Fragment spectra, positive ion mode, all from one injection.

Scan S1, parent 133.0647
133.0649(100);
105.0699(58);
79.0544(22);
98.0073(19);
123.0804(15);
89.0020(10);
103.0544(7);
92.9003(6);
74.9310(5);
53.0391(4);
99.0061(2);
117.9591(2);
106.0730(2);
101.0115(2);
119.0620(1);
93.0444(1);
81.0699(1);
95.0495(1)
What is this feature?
Fragments: 105.0699 C8H9+, 103.0544 C8H7+, 79.0544 C6H7+, 53.0391 C4H5+. Ion formula C9H9O+; adduct and structure open. Likely class: Benzene and substituted derivatives. Retention time: 380 s.

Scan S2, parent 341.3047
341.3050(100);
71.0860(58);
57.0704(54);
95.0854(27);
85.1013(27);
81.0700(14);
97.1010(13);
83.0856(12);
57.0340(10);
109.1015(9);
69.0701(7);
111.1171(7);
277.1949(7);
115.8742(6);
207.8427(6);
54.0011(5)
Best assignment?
Assigned ions: 95.0854 C7H11+, 71.0860 C5H11+, 57.0704 C4H9+. Ion formula C21H41O3+; adduct and structure open. Likely class: Glycerolipids. Retention time: 505 s.

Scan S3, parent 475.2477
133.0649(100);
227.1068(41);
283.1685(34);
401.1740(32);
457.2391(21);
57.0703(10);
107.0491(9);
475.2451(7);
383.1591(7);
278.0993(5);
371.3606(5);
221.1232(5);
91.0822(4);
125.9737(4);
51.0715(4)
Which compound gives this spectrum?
Fragment formulas: 227.1068 C15H15O2+, 133.0649 C9H9O+. Best ion formula, uncertain: C30H35O5+. Retention time: 444 s.

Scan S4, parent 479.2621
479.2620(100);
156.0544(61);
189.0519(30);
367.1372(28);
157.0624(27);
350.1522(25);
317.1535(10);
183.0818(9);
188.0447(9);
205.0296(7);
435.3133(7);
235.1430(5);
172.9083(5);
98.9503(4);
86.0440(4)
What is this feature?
No annotation. Retention time: 430 s.

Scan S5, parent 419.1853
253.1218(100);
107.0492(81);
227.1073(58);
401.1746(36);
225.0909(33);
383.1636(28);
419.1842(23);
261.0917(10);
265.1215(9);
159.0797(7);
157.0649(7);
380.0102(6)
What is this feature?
Fragment formulas: 401.1746 C26H25O4+, 253.1218 C17H17O2+, 227.1073 C15H15O2+, 107.0492 C7H7O+. Best ion formula, uncertain: C26H27O5+. Retention time: 448 s.

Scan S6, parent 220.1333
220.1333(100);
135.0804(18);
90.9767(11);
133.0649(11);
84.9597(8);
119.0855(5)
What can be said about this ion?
Peaks explained: 135.0804 C9H11O+, 133.0649 C9H9O+, 119.0855 C9H11+. Ion formula C13H18NO2+; adduct and structure open. Retention time: 263 s.

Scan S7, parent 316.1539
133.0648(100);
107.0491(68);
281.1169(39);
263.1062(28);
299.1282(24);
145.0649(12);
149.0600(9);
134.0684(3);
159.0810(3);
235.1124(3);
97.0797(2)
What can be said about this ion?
Fragments: 133.0648 C9H9O+, 107.0491 C7H7O+. Putatively Enterolactone (C18H18O4, [M+NH4]+): O=C1OCC(Cc2cccc(O)c2)C1Cc1cccc(O)c1. (Furanoid lignans). Retention time: 256 s.

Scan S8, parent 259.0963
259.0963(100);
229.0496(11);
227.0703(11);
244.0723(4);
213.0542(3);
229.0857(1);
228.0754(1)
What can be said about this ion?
The precursor loses CH2O (formaldehyde) to 229.0857, CH4O (methanol) to 227.0703. C15H14O4, seen as [M+H]+. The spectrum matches Xanthoxyletin, COc1c2c(cc3oc(=O)ccc13)OC(C)(C)C=C2 (MSI level 2). Compound class: Phenylpropanoids and polyketides / Coumarins and derivatives. Retention time: 327 s.

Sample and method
Instrument: Q Exactive
Run type: standard
Method: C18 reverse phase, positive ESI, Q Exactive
Data set: ONR Primary Bile acids
MassIVE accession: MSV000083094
